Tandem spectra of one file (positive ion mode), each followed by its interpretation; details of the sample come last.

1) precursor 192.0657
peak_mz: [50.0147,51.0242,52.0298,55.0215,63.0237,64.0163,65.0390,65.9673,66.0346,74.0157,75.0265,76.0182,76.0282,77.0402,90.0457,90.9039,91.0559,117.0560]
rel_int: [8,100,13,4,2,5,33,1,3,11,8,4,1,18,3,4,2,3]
The ion is C10H10NO3+. RT = 60 s.
Assigned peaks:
- 65.0390: C5H5+
- 64.0163: C4H2N+
- 51.0242: C4H3+

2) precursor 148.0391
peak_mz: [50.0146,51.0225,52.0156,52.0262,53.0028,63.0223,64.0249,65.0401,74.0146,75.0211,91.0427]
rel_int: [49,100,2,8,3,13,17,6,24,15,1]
The ion is C8H6NO2+. RT = 63 s.
Assigned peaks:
- 63.0223: C5H3+
- 51.0225: C4H3+

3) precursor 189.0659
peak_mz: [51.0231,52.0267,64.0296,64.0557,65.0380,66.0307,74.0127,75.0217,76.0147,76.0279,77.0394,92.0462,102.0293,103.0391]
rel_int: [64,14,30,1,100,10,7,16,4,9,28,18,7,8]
C10H9N2O2+; most likely C10H8N2O2 as [M+H]+. No structure assigned. RT = 85 s.
Assigned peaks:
- 77.0394: C6H5+
- 65.0380: C5H5+
- 51.0231: C4H3+
Ranked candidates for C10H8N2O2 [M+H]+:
- 6-hydroxy-2-phenylpyridazin-3-one, O=c1ccc(O)nn1-c1ccccc1 0.18
- 2-Acetyl-4(3H)-quinazolinone, CC(=O)c1nc2ccccc2c(=O)[nH]1 0.06
- something else 0.76

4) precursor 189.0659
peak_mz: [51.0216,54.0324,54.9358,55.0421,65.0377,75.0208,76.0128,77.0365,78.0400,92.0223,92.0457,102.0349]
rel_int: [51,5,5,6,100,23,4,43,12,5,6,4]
C10H9N2O2+; most likely C10H8N2O2 as [M+H]+. No structure assigned. RT = 85 s.
Assigned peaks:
- 65.0377: C5H5+
- 54.0324: C3H4N+
- 51.0216: C4H3+
Ranked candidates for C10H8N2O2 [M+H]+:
- 6-hydroxy-2-phenylpyridazin-3-one, O=c1ccc(O)nn1-c1ccccc1 0.18
- 2-Acetyl-4(3H)-quinazolinone, CC(=O)c1nc2ccccc2c(=O)[nH]1 0.06
- something else 0.76

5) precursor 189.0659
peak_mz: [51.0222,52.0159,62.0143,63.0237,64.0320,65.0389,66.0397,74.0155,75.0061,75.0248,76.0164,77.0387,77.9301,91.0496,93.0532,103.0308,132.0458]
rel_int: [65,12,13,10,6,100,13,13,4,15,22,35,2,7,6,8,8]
C10H9N2O2+; most likely C10H8N2O2 as [M+H]+. No structure assigned. RT = 86 s.
Assigned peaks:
- 77.0387: C6H5+
- 65.0389: C5H5+
- 63.0237: C5H3+
- 51.0222: C4H3+
Ranked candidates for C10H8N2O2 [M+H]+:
- 6-hydroxy-2-phenylpyridazin-3-one, O=c1ccc(O)nn1-c1ccccc1 0.18
- 2-Acetyl-4(3H)-quinazolinone, CC(=O)c1nc2ccccc2c(=O)[nH]1 0.06
- something else 0.76

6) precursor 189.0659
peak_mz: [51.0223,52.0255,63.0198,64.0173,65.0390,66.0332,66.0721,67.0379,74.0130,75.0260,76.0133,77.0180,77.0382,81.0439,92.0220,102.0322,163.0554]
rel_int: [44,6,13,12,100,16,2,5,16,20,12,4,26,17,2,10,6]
C10H9N2O2+; most likely C10H8N2O2 as [M+H]+. No structure assigned. RT = 87 s.
Assigned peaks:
- 102.0322: C7H4N+
- 81.0439: C4H5N2+
- 77.0382: C6H5+
- 66.0332: C4H4N+
- 65.0390: C5H5+
- 64.0173: C4H2N+
- 51.0223: C4H3+
Ranked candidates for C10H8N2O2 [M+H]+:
- 6-hydroxy-2-phenylpyridazin-3-one, O=c1ccc(O)nn1-c1ccccc1 0.18
- 2-Acetyl-4(3H)-quinazolinone, CC(=O)c1nc2ccccc2c(=O)[nH]1 0.06
- something else 0.76

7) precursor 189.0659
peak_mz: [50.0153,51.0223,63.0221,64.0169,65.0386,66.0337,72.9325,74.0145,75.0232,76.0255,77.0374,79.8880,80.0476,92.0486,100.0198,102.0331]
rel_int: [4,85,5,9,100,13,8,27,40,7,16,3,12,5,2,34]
C10H9N2O2+; most likely C10H8N2O2 as [M+H]+. No structure assigned. RT = 87 s.
Assigned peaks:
- 102.0331: C7H4N+
- 92.0486: C6H6N+
- 77.0374: C6H5+
- 66.0337: C4H4N+
- 65.0386: C5H5+
- 64.0169: C4H2N+
- 63.0221: C5H3+
- 51.0223: C4H3+
Ranked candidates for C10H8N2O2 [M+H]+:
- 6-hydroxy-2-phenylpyridazin-3-one, O=c1ccc(O)nn1-c1ccccc1 0.18
- 2-Acetyl-4(3H)-quinazolinone, CC(=O)c1nc2ccccc2c(=O)[nH]1 0.06
- something else 0.76

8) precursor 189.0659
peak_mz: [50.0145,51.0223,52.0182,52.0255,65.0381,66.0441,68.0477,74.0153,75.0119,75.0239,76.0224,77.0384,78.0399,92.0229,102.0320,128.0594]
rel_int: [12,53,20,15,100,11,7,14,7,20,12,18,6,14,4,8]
C10H9N2O2+; most likely C10H8N2O2 as [M+H]+. No structure assigned. RT = 87 s.
Assigned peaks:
- 102.0320: C7H4N+
- 77.0384: C6H5+
- 68.0477: C4H6N+
- 65.0381: C5H5+
- 52.0182: C3H2N+
- 51.0223: C4H3+
Ranked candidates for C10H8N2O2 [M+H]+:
- 6-hydroxy-2-phenylpyridazin-3-one, O=c1ccc(O)nn1-c1ccccc1 0.18
- 2-Acetyl-4(3H)-quinazolinone, CC(=O)c1nc2ccccc2c(=O)[nH]1 0.06
- something else 0.76

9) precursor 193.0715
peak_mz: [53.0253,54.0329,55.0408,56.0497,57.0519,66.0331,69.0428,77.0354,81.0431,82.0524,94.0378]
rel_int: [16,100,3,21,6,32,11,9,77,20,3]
Level 4: C8H8N4O2 | [M+H]+. RT = 94 s.
Assigned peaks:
- 81.0431: C4H5N2+
- 66.0331: C4H4N+
- 56.0497: C3H6N+
- 54.0329: C3H4N+

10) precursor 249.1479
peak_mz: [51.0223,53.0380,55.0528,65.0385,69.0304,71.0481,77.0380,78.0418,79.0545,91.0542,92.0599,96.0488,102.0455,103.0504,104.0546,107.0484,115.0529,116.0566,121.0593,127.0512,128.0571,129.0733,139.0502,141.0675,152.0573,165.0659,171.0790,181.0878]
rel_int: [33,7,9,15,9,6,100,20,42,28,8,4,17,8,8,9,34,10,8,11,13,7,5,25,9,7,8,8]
C15H21O3+; most likely C15H20O3 as [M+H]+. No structure assigned. RT = 99 s.
Assigned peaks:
- 171.0790: C12H11O+
- 115.0529: C9H7+
- 107.0484: C7H7O+
- 91.0542: C7H7+
- 79.0545: C6H7+
- 77.0380: C6H5+
- 71.0481: C4H7O+
- 65.0385: C5H5+
- 55.0528: C4H7+
- 53.0380: C4H5+
- 51.0223: C4H3+

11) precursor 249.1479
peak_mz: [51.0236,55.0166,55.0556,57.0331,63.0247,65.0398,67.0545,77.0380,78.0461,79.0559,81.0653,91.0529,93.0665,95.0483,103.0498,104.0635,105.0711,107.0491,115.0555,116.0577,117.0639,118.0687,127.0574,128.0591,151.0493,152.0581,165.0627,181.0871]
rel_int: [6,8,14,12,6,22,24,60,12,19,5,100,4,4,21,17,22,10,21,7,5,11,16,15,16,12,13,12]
C15H21O3+; most likely C15H20O3 as [M+H]+. No structure assigned. RT = 100 s.
Assigned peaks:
- 181.0871: C10H13O3+
- 107.0491: C7H7O+
- 105.0711: C8H9+
- 95.0483: C6H7O+
- 91.0529: C7H7+
- 77.0380: C6H5+
- 67.0545: C5H7+
- 65.0398: C5H5+
- 57.0331: C3H5O+
- 55.0556: C4H7+
- 55.0166: C3H3O+
- 51.0236: C4H3+

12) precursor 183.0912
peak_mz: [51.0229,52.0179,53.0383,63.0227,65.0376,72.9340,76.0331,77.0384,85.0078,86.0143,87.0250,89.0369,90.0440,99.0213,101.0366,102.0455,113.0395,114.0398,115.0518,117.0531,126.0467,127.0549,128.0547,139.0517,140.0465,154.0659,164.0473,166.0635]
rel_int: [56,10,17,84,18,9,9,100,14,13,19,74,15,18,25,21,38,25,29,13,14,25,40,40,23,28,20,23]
C12H11N2+; most likely C12H10N2 as [M+H]+. No structure assigned. RT = 101 s.
Assigned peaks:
- 166.0635: C12H8N+
- 154.0659: C11H8N+
- 127.0549: C10H7+
- 113.0395: C9H5+
- 101.0366: C8H5+
- 89.0369: C7H5+
- 77.0384: C6H5+
- 65.0376: C5H5+
- 63.0227: C5H3+
- 53.0383: C4H5+
- 52.0179: C3H2N+
- 51.0229: C4H3+
Ranked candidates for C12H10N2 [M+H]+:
- 5,10-dihydrophenazine, c1ccc2c(c1)Nc1ccccc1N2 0.07
- 9H-carbazol-3-amine, Nc1ccc2[nH]c3ccccc3c2c1 0.05
- something else 0.88

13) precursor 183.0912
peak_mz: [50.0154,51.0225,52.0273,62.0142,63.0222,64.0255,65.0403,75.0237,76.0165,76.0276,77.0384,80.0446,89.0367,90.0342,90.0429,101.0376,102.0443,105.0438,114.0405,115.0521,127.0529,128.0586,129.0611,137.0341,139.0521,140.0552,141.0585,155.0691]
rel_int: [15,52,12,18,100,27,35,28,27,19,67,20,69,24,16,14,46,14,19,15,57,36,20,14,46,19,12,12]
C12H11N2+; most likely C12H10N2 as [M+H]+. No structure assigned. RT = 101 s.
Assigned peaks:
- 127.0529: C10H7+
- 105.0438: C6H5N2+
- 101.0376: C8H5+
- 90.0342: C6H4N+
- 89.0367: C7H5+
- 77.0384: C6H5+
- 63.0222: C5H3+
- 51.0225: C4H3+
Ranked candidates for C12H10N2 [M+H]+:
- 5,10-dihydrophenazine, c1ccc2c(c1)Nc1ccccc1N2 0.07
- 9H-carbazol-3-amine, Nc1ccc2[nH]c3ccccc3c2c1 0.05
- something else 0.88

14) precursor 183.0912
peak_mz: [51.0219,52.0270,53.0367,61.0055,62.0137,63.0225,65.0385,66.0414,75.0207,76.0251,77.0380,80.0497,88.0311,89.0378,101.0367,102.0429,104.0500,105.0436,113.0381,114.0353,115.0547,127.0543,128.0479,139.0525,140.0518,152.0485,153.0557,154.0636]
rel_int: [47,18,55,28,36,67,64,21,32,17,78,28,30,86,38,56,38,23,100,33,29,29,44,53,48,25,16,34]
C12H11N2+; most likely C12H10N2 as [M+H]+. No structure assigned. RT = 102 s.
Assigned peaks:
- 154.0636: C11H8N+
- 152.0485: C11H6N+
- 139.0525: C11H7+
- 128.0479: C9H6N+
- 127.0543: C10H7+
- 115.0547: C9H7+
- 113.0381: C9H5+
- 105.0436: C6H5N2+
- 104.0500: C7H6N+
- 101.0367: C8H5+
- 89.0378: C7H5+
- 80.0497: C5H6N+
- 77.0380: C6H5+
- 65.0385: C5H5+
- 63.0225: C5H3+
- 51.0219: C4H3+

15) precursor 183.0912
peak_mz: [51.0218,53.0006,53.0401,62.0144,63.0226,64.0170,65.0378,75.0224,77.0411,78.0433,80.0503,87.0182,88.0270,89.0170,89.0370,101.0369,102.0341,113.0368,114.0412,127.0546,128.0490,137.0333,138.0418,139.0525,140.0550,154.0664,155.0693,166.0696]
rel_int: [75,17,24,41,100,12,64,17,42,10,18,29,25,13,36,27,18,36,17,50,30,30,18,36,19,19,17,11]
C12H11N2+; most likely C12H10N2 as [M+H]+. No structure assigned. RT = 103 s.
Assigned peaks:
- 139.0525: C11H7+
- 128.0490: C9H6N+
- 127.0546: C10H7+
- 113.0368: C9H5+
- 102.0341: C7H4N+
- 101.0369: C8H5+
- 89.0370: C7H5+
- 80.0503: C5H6N+
- 65.0378: C5H5+
- 63.0226: C5H3+
- 51.0218: C4H3+
Ranked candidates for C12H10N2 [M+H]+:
- 5,10-dihydrophenazine, c1ccc2c(c1)Nc1ccccc1N2 0.22
- something else 0.78

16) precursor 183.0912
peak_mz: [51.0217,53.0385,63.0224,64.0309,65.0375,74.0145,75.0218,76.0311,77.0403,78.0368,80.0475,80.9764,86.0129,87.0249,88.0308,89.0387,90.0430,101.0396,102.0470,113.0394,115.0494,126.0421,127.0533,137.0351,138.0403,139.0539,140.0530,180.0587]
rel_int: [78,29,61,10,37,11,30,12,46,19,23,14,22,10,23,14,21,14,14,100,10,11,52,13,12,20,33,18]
C12H11N2+; most likely C12H10N2 as [M+H]+. No structure assigned. RT = 103 s.
Assigned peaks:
- 139.0539: C11H7+
- 127.0533: C10H7+
- 113.0394: C9H5+
- 101.0396: C8H5+
- 89.0387: C7H5+
- 65.0375: C5H5+
- 63.0224: C5H3+
- 53.0385: C4H5+
- 51.0217: C4H3+
Ranked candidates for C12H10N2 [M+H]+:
- 5,10-dihydrophenazine, c1ccc2c(c1)Nc1ccccc1N2 0.07
- 9H-carbazol-3-amine, Nc1ccc2[nH]c3ccccc3c2c1 0.05
- something else 0.88

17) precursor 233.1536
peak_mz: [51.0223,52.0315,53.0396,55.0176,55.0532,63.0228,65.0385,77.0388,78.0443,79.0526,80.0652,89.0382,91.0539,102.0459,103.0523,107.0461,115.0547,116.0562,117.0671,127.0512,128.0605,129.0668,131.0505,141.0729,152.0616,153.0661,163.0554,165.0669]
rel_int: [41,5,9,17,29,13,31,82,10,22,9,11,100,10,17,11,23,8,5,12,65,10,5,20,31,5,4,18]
C15H21O2+; most likely C15H20O2 as [M+H]+. No structure assigned. RT = 108 s.
Assigned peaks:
- 115.0547: C9H7+
- 103.0523: C8H7+
- 91.0539: C7H7+
- 89.0382: C7H5+
- 79.0526: C6H7+
- 77.0388: C6H5+
- 65.0385: C5H5+
- 63.0228: C5H3+
- 55.0532: C4H7+
- 55.0176: C3H3O+
- 53.0396: C4H5+
- 51.0223: C4H3+

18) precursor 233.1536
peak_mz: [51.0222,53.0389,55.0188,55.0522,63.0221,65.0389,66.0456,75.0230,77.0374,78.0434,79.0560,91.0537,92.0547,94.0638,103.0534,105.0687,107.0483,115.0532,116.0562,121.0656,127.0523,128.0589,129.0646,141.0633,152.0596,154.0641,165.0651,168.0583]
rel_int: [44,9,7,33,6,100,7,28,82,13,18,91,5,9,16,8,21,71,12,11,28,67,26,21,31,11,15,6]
C15H21O2+; most likely C15H20O2 as [M+H]+. No structure assigned. RT = 109 s.
Assigned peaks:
- 127.0523: C10H7+
- 121.0656: C8H9O+
- 115.0532: C9H7+
- 107.0483: C7H7O+
- 105.0687: C8H9+
- 103.0534: C8H7+
- 91.0537: C7H7+
- 77.0374: C6H5+
- 65.0389: C5H5+
- 63.0221: C5H3+
- 55.0188: C3H3O+
- 53.0389: C4H5+
- 51.0222: C4H3+

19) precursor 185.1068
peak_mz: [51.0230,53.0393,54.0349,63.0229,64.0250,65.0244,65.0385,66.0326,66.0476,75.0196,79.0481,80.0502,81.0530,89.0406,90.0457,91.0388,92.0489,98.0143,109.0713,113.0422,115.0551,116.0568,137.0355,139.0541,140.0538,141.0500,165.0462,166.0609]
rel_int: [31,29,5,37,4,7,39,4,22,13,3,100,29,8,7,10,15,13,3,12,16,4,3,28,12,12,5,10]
C12H13N2+; most likely C12H12N2 as [M+H]+. No structure assigned. RT = 109 s.
Assigned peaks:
- 139.0541: C11H7+
- 115.0551: C9H7+
- 92.0489: C6H6N+
- 80.0502: C5H6N+
- 65.0385: C5H5+
- 63.0229: C5H3+
- 54.0349: C3H4N+
- 53.0393: C4H5+
- 51.0230: C4H3+

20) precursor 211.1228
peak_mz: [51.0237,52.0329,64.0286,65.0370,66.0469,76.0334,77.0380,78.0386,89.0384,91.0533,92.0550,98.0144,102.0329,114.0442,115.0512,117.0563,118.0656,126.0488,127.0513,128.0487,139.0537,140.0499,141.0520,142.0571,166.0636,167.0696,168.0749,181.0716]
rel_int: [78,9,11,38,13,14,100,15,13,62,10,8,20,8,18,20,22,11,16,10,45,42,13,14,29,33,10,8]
C14H15N2+; most likely C14H14N2 as [M+H]+. No structure assigned. RT = 110 s.
Assigned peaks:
- 166.0636: C12H8N+
- 140.0499: C10H6N+
- 139.0537: C11H7+
- 128.0487: C9H6N+
- 118.0656: C8H8N+
- 102.0329: C7H4N+
- 91.0533: C7H7+
- 89.0384: C7H5+
- 77.0380: C6H5+
- 65.0370: C5H5+
- 51.0237: C4H3+
Ranked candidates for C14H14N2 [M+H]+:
- N,N-diphenylaziridin-1-amine, c1ccc(N(c2ccccc2)N2CC2)cc1 0.07
- 2-ethenyl-1,1-diphenylhydrazine, C=CNN(c1ccccc1)c1ccccc1 0.05
- something else 0.88

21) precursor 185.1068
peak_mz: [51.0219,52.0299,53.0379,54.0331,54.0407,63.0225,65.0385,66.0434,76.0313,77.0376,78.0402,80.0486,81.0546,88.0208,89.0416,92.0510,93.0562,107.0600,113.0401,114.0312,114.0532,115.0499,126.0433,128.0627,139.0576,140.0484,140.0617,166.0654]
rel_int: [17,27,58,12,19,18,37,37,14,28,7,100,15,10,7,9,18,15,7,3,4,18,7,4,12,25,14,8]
C12H13N2+; most likely C12H12N2 as [M+H]+. No structure assigned. RT = 110 s.
Assigned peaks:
- 140.0484: C10H6N+
- 107.0600: C6H7N2+
- 80.0486: C5H6N+
- 77.0376: C6H5+
- 65.0385: C5H5+
- 63.0225: C5H3+
- 54.0331: C3H4N+
- 53.0379: C4H5+
- 51.0219: C4H3+

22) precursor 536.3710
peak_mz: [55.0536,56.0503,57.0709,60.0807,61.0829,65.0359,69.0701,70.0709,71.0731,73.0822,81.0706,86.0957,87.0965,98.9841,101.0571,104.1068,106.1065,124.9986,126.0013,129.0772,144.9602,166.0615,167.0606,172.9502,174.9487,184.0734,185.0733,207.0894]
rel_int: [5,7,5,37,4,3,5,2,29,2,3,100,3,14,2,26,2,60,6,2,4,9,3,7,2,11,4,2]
Lipid LPC 19:1 (C27H54NO7P, [M+H]+); chains and positions are not fixed. RT = 131 s.
Assigned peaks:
- 166.0615: C5H13NO3P+
- 124.9986: C2H6O4P+
- 104.1068: C5H14NO+
- 98.9841: H4O4P+
- 86.0957: C5H12N+
- 69.0701: C5H9+
- 60.0807: C3H10N+
- 57.0709: C4H9+
- 56.0503: C3H6N+
- 55.0536: C4H7+

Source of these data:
Organism: Antarctic bacteria
MS platform: Agilent QTOF
Medium: ISP4
Title: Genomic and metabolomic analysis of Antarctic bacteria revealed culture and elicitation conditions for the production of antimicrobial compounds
